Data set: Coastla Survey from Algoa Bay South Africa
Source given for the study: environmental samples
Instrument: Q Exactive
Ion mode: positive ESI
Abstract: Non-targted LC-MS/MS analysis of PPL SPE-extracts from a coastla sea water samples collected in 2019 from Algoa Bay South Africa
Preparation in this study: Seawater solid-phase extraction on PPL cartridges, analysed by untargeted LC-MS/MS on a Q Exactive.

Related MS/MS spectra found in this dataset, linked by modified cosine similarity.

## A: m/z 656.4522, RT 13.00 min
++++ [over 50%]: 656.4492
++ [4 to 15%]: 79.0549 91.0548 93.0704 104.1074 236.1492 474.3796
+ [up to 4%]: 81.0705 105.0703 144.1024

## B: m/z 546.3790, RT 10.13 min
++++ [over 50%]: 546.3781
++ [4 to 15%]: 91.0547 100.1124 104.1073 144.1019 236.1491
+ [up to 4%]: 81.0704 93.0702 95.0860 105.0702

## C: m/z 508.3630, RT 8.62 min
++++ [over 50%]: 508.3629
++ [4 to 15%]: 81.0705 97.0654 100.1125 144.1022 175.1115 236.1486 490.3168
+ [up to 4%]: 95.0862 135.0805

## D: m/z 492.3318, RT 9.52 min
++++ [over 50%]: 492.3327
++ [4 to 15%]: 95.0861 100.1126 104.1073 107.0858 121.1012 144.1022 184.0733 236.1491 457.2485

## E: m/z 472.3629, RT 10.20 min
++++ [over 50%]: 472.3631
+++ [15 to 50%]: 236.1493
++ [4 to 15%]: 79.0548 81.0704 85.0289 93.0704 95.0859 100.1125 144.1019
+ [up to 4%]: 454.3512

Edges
A = B +C7H10O (110.0732)
B = D +C4H6 (54.0472)
B = E +C6H2 (74.0162)
B = C +C3H2 (38.0161)

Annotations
A: Level 3: DGTS 29:7 | C39H61NO7 | [M+H]+. Sum composition; the individual chains are not resolved.
B: Main product ions: 236.1491 C10H22NO5+, 144.1019 C7H14NO2+. [M+H]+ of LDGTS 22:6, C32H51NO6 (rule-based lipid annotation). The chain is known only by its carbons and double bonds.
D: Level 3: LDGTS 18:5 | C28H45NO6 | [M+H]+.
E: Tentative composition C26H50NO6+.
C: [M+H]+ of LDGTS 19:4, C29H49NO6 (rule-based lipid annotation).
